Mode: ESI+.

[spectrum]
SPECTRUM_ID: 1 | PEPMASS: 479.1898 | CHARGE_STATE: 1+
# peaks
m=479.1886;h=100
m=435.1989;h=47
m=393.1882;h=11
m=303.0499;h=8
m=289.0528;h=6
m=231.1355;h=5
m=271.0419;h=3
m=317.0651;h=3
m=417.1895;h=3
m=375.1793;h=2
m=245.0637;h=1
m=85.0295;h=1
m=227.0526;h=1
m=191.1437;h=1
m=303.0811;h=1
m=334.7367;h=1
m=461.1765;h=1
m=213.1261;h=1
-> Likely formula C22H32O10 ([M+Na]+, ion C22H32NaO10+). (p = 0.96). Elutes at 5.0 min.
Ranked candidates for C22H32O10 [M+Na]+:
  CC1=CC(=O)CC(C)(C)C1C=CC(C)OC1OC(COC(=O)CC(=O)O)C(O)C(O)C1O (in silico): 0.16
  other: 0.84
Assigned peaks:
  231.1355 = C13H20NaO2+
  271.0419 = C9H12NaO8+
  289.0528 = C9H14NaO9+
  317.0651 = C14H14NaO7+
  393.1882 = C19H30NaO7+ loss of C3H2O3
  417.1895 = C21H30NaO7+ loss of CH2O3
  435.1989 = C21H32NaO8+ loss of CO2
  479.1886 = precursor

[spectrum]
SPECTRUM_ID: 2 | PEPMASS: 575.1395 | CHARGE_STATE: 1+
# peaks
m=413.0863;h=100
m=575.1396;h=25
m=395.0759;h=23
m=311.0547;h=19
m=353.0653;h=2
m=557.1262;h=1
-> Composition C27H27O14+; not identified further. (p = 0.92). Elutes at 4.9 min.
Assigned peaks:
  311.0547 = C17H11O6+
  395.0759 = C21H15O8+
  413.0863 = C21H17O9+
  575.1396 = precursor

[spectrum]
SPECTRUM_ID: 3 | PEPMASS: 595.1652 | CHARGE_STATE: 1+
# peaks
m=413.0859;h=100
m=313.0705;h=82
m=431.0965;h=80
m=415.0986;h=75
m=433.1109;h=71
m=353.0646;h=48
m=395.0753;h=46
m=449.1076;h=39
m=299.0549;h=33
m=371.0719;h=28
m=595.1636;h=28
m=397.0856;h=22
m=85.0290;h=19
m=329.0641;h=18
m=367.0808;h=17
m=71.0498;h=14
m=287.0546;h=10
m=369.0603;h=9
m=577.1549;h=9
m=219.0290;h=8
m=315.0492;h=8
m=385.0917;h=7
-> Composition C27H31O15+; not identified further. (p = 1.00). Elutes at 4.9 min.
Assigned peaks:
  71.0498 = C4H7O+
  85.0290 = C4H5O2+
  219.0290 = C11H7O5+
  287.0546 = C15H11O6+
  299.0549 = C16H11O6+
  313.0705 = C17H13O6+
  315.0492 = C16H11O7+
  353.0646 = C19H13O7+
  367.0808 = C20H15O7+
  369.0603 = C19H13O8+
  385.0917 = C20H17O8+
  413.0859 = C21H17O9+
  431.0965 = C21H19O10+
  449.1076 = C21H21O11+
  577.1549 = C27H29O14+ loss of H2O
  595.1636 = precursor

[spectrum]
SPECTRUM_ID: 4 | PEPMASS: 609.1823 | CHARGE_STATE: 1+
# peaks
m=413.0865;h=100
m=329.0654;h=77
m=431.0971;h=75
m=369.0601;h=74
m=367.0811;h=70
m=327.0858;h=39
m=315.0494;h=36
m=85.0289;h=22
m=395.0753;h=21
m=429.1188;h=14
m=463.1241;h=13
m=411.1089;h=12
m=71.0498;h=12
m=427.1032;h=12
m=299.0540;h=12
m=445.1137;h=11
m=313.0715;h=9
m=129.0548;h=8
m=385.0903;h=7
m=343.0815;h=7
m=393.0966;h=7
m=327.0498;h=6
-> Likely formula C28H32O15 ([M+H]+, ion C28H33O15+). (p = 0.92). Elutes at 5.0 min.
Assigned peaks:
  71.0498 = C4H7O+
  85.0289 = C4H5O2+
  129.0548 = C6H9O3+
  299.0540 = C16H11O6+
  313.0715 = C17H13O6+
  315.0494 = C16H11O7+
  327.0498 = C17H11O7+
  327.0858 = C18H15O6+
  329.0654 = C17H13O7+
  343.0815 = C18H15O7+
  367.0811 = C20H15O7+
  369.0601 = C19H13O8+
  385.0903 = C20H17O8+
  411.1089 = C22H19O8+
  413.0865 = C21H17O9+
  427.1032 = C22H19O9+
  429.1188 = C22H21O9+
  431.0971 = C21H19O10+
  445.1137 = C22H21O10+
  463.1241 = C22H23O11+

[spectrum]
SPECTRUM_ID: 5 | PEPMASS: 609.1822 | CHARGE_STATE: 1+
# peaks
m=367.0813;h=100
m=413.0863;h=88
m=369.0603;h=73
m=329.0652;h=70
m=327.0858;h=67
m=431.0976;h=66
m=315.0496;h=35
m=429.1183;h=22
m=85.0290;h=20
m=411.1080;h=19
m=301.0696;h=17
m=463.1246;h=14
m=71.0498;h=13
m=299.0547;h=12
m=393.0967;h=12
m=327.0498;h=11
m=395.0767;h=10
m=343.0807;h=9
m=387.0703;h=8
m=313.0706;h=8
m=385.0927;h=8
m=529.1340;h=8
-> Likely formula C28H32O15 ([M+H]+, ion C28H33O15+). (p = 0.92). Elutes at 5.0 min.
Assigned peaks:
  71.0498 = C4H7O+
  85.0290 = C4H5O2+
  299.0547 = C16H11O6+
  301.0696 = C16H13O6+
  313.0706 = C17H13O6+
  315.0496 = C16H11O7+
  327.0498 = C17H11O7+
  327.0858 = C18H15O6+
  329.0652 = C17H13O7+
  343.0807 = C18H15O7+
  367.0813 = C20H15O7+
  369.0603 = C19H13O8+
  385.0927 = C20H17O8+
  387.0703 = C19H15O9+
  411.1080 = C22H19O8+
  413.0863 = C21H17O9+
  429.1183 = C22H21O9+
  431.0976 = C21H19O10+
  463.1246 = C22H23O11+
  529.1340 = C26H25O12+ loss of C2H8O3

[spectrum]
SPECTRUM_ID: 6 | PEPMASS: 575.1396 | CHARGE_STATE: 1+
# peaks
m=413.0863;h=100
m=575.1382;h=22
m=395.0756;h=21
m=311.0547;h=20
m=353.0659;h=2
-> Composition C27H27O14+; not identified further. (p = 0.92). Elutes at 4.9 min.
Assigned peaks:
  311.0547 = C17H11O6+
  395.0756 = C21H15O8+
  413.0863 = C21H17O9+
  575.1382 = precursor

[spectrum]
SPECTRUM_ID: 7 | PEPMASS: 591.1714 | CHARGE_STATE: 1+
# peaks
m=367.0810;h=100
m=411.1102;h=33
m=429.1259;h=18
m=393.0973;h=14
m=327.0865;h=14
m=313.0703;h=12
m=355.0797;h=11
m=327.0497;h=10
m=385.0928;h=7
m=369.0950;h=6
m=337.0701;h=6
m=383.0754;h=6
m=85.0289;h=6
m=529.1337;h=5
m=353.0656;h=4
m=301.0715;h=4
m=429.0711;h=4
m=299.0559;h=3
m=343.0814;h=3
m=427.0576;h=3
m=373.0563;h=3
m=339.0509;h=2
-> Composition C28H31O14+; not identified further. (p = 1.00). Elutes at 5.0 min.
Assigned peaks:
  85.0289 = C4H5O2+
  313.0703 = C17H13O6+
  327.0497 = C17H11O7+
  327.0865 = C18H15O6+
  337.0701 = C19H13O6+
  355.0797 = C19H15O7+
  367.0810 = C20H15O7+
  383.0754 = C20H15O8+
  385.0928 = C20H17O8+
  393.0973 = C22H17O7+
  529.1337 = C26H25O12+ loss of C2H6O2

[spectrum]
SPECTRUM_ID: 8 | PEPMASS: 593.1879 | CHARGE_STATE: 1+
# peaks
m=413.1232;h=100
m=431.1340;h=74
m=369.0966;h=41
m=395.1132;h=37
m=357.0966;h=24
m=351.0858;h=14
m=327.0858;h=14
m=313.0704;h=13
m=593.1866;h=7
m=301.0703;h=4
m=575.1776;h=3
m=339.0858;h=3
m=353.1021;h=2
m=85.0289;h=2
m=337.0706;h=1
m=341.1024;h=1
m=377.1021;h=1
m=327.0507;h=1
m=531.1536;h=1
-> Composition C28H33O14+; not identified further. Likely class: Flavonoids. (p = 1.00). Elutes at 4.9 min.
Assigned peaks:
  301.0703 = C16H13O6+
  313.0704 = C17H13O6+
  327.0858 = C18H15O6+
  351.0858 = C20H15O6+
  357.0966 = C19H17O7+
  369.0966 = C20H17O7+
  395.1132 = C22H19O7+
  413.1232 = C22H21O8+
  431.1340 = C22H23O9+
  593.1866 = precursor

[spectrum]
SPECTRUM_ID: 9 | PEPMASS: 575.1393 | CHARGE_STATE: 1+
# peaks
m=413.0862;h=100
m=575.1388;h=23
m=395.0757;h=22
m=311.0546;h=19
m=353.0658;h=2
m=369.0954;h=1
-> Composition C27H27O14+; not identified further. (p = 0.92). Elutes at 4.9 min.
Assigned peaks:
  311.0546 = C17H11O6+
  395.0757 = C21H15O8+
  413.0862 = C21H17O9+
  575.1388 = precursor

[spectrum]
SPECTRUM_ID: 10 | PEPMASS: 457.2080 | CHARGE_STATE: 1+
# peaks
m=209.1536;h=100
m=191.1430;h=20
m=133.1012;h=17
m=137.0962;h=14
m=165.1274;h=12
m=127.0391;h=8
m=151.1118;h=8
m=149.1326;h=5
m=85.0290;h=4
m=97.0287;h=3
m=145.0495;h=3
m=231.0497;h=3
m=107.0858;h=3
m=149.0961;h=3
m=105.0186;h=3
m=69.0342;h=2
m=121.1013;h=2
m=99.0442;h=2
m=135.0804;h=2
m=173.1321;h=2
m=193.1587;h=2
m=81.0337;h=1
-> Composition C22H33O10+; not identified further. Likely class: Fatty Acyls. (p = 1.00). Elutes at 5.0 min.
Assigned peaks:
  127.0391 = C6H7O3+
  133.1012 = C10H13+
  137.0962 = C9H13O+
  149.1326 = C11H17+
  151.1118 = C10H15O+
  165.1274 = C11H17O+
  191.1430 = C13H19O+
  209.1536 = C13H21O2+

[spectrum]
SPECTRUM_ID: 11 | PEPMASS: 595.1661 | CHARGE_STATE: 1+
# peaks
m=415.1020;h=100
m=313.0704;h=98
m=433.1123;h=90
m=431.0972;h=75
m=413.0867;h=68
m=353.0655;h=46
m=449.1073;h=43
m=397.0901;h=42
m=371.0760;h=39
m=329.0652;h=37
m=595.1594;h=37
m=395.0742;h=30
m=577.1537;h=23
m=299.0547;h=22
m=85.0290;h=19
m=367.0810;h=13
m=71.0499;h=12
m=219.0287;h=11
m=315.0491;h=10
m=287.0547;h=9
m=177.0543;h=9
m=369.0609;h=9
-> Composition C27H31O15+; not identified further. (p = 1.00). Elutes at 4.9 min.
Assigned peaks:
  71.0499 = C4H7O+
  85.0290 = C4H5O2+
  177.0543 = C10H9O3+
  219.0287 = C11H7O5+
  287.0547 = C15H11O6+
  299.0547 = C16H11O6+
  313.0704 = C17H13O6+
  315.0491 = C16H11O7+
  329.0652 = C17H13O7+
  353.0655 = C19H13O7+
  367.0810 = C20H15O7+
  369.0609 = C19H13O8+
  371.0760 = C19H15O8+
  397.0901 = C21H17O8+
  413.0867 = C21H17O9+
  415.1020 = C21H19O9+
  431.0972 = C21H19O10+
  433.1123 = C21H21O10+
  449.1073 = C21H21O11+
  577.1537 = C27H29O14+ loss of H2O
  595.1594 = precursor

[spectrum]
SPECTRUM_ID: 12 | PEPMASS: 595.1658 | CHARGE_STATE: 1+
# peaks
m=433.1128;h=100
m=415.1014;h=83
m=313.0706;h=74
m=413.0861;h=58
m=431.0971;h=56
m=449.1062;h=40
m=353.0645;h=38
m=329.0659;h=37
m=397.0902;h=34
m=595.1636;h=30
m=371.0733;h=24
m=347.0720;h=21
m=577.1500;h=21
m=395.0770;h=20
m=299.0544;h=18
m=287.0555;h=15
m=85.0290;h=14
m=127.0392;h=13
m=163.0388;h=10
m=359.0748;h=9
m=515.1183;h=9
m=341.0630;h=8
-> Composition C27H31O15+; not identified further. (p = 1.00). Elutes at 5.0 min.
Assigned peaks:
  85.0290 = C4H5O2+
  127.0392 = C6H7O3+
  163.0388 = C9H7O3+
  287.0555 = C15H11O6+
  299.0544 = C16H11O6+
  313.0706 = C17H13O6+
  329.0659 = C17H13O7+
  353.0645 = C19H13O7+
  359.0748 = C18H15O8+
  397.0902 = C21H17O8+
  413.0861 = C21H17O9+
  415.1014 = C21H19O9+
  431.0971 = C21H19O10+
  433.1128 = C21H21O10+
  449.1062 = C21H21O11+
  515.1183 = C25H23O12+ loss of C2H8O3
  595.1636 = precursor

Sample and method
Organism: Saccharum officinarum
Acquired on: Orbitrap Fusion
Setting: botanical garden, adult live plants
Material: leaf
Data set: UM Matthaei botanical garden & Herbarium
